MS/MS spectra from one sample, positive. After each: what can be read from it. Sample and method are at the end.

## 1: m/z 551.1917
105.0294 3
149.0580 100 C9H9O2+
150.0610 10
193.0848 31 C11H13O3+
194.0876 4
341.1037 7 C19H17O6+
385.1309 2
548.3799 3
-> Ion C30H31O10+, likely [M+H]+ of C30H30O10; structure open. Retention time: 4.5 min.
Candidates for C30H30O10 [M+H]+, with the chance of each: O=C(OCCOCCOC(=O)c1ccccc1C(=O)OCCOCCOC(=O)c1ccccc1)c1ccccc1 (in silico) (0.22); none of these (0.78)

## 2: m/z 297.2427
95.0816 6
135.1140 9
141.1259 11 C9H17O+
153.1259 21 C10H17O+
169.1576 26 C11H21O+
183.1372 100 C11H19O2+
184.1404 11
233.2261 8 C17H29+
251.2370 59 C17H31O+
252.2404 13
261.2206 9 C18H29O+
279.2320 59 C18H31O2+
280.2364 14
297.2428 6 precursor
-> The ion is C18H33O3+. Retention time: 4.7 min.

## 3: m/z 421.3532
85.0968 15
89.0557 54
99.1130 8
127.1447 8
133.0837 74
151.0947 9 C6H15O4+
177.1110 28
180.9891 20
183.2096 10 C13H27+
195.1226 9 C8H19O5+
237.0516 8
239.1488 100 C10H23O6+
240.1524 10
421.3535 97 precursor
-> Ion C23H49O6+, likely [M+H]+ of C23H48O6; structure open. Class: Organooxygen compounds. Retention time: 5.0 min.
Candidates for C23H48O6 [M+H]+, with the chance of each: 2-[2-[2-[2-(2-tridecoxyethoxy)ethoxy]ethoxy]ethoxy]ethanol, CCCCCCCCCCCCCOCCOCCOCCOCCOCCO (0.46); CC(C)CC(C)CC(C)CC(C)COCCOCCOCCOCCOCCO (0.04); CC(C)CC(C)CCCC(C)CCOCCOCCOCCOCCOCCO (0.03); none of these (0.47)

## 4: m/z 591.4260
411.3630 100 C29H47O+
412.3661 34
413.3711 4
429.3723 9 C29H49O2+
589.4280 27
591.4265 12 precursor
-> Ion C35H59O7+, likely [M+H]+ of C35H58O7; structure open. Retention time: 5.3 min.
Candidates for C35H58O7 [M+H]+, with the chance of each: CCC(CCC(C)C1CCC2C3C(=O)C=C4CC(OC5OC(CO)C(O)C(O)C5O)CCC4(C)C3CCC12C)C(C)C (0.47); none of these (0.53)

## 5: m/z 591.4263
411.3629 100 C29H47O+
412.3662 32
413.3697 5
429.3736 7 C29H49O2+
430.3772 2
589.4291 21
591.4266 9 precursor
-> Ion C35H59O7+, likely [M+H]+ of C35H58O7; structure open. Retention time: 5.3 min.
Candidates for C35H58O7 [M+H]+, with the chance of each: CCC(CCC(C)C1CCC2C3C(=O)C=C4CC(OC5OC(CO)C(O)C(O)C5O)CCC4(C)C3CCC12C)C(C)C (0.47); none of these (0.53)

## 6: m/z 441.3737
123.1160 13 C9H15+
135.1158 12 C10H15+
175.1484 14 C13H19+
201.1629 11 C15H21+
205.1932 18 C15H25+
217.1960 12 C16H25+
219.1743 13 C15H23O+
231.1756 11 C16H23O+
235.1710 12
405.3524 47 C30H45+
423.3611 100 C30H47O+
424.3689 22
439.3558 11
441.3746 56 precursor
-> The ion is C30H49O2+. Retention time: 5.5 min.

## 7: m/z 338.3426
81.0655 3
83.0818 3
97.0976 3
114.0869 3
135.1143 3
142.1223 2 C8H16NO+
149.1288 3
156.1373 4 C9H18NO+
254.2482 3 C16H32NO+
303.3051 8 C22H39+
304.3114 2
321.3167 15 C22H41O+
322.3203 4
338.3423 100 precursor
-> Lipid FA 22:1 amide (C22H43NO, [M+H]+); chains and positions are not fixed. Retention time: 6.0 min.

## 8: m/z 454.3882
155.1033 3
175.1456 4 C13H19+
196.1334 7 C11H18NO2+
393.3494 2
406.3705 9 C26H48NO2+
415.3516 2
418.3690 6 C27H48NO2+
436.2376 3
436.3768 100 C27H50NO3+
436.4471 5
437.3804 34
438.3818 8
444.2082 2
454.3907 74 precursor
-> Best ion formula, uncertain: C27H52NO4+. Retention time: 6.1 min.

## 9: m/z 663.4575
279.0677 7
357.2625 16
365.1369 9
439.2034 17 C26H32O4P+
495.2671 44 C30H40O4P+
496.2682 12
551.3286 53 C34H48O4P+
552.3327 38
607.3937 44 C38H56O4P+
608.3945 31
609.3973 9
661.4247 8
661.4719 8
663.4537 100 precursor
-> Formula C42H63O4P, ion [M+H]+. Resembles Tris(2,4-di-tert-butylphenyl)phosphate (c1cc(C(C)(C)C)cc(C(C)(C)C)c1OP(=O)(Oc1ccc(C(C)(C)C)cc1C(C)(C)C)Oc1ccc(C(C)(C)C)cc1C(C)(C)C) but not peak for peak; possibly an isomer. Retention time: 6.3 min.

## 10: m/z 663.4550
117.0903 4
383.1424 8 C22H24O4P+
439.2026 11 C26H32O4P+
440.2032 5
495.2655 25 C30H40O4P+
496.2657 11
551.3263 41 C34H48O4P+
552.3305 20
607.3922 51 C38H56O4P+
608.3926 21
609.4000 7 C38H58O4P+
643.4602 3
661.4710 5
663.4550 100 precursor
-> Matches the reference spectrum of Tris(2,4-di-tert-butylphenyl)phosphate. Formula C42H63O4P, ion [M+H]+, structure CC(C)(C)c1cc(C(C)(C)C)ccc1OP(=O)(Oc1ccc(C(C)(C)C)cc1C(C)(C)C)Oc1ccc(C(C)(C)C)cc1C(C)(C)C. No standard was run, so an isomer is possible. Retention time: 6.4 min.

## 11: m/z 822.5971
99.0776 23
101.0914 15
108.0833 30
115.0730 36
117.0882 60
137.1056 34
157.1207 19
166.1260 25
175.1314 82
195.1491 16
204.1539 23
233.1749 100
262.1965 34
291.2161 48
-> Unassigned. Retention time: 6.5 min.

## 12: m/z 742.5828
117.0877 10
250.2530 10 C17H32N+
262.2545 100 C18H32N+
263.2572 23
280.2674 16
300.2931 14
532.5153 16
544.5090 37 C36H66NO2+
545.5171 21 C33H69O5+
546.5212 16 C36H68NO2+
562.5170 79 C36H68NO3+
563.5243 37
724.5707 58 C42H78NO8+
725.5753 37
-> Ion C42H80NO9+, likely [M+H]+ of C42H79NO9; structure open. Class: Sphingolipids. Retention time: 6.5 min.

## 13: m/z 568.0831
87.0411 24
99.0774 10
108.0827 88 C4H11FNO+
115.0712 31
117.0872 100
137.1048 45
157.1211 11
166.1269 25
175.1323 93
204.1517 20
233.1721 34
291.2161 25
309.2266 13
327.3379 9
-> C23H20BrFN9O3+ fits the precursor and fragments; [M+H]+ of C23H19BrFN9O3. Structure not assigned. Retention time: 6.7 min.

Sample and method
Sample origin: Homo sapiens
Acquired on: maXis
Study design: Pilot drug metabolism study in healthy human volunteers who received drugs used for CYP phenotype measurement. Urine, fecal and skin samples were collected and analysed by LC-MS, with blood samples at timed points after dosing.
Clinical group: healthy
Material: skin
Data set: DrugMetabolism
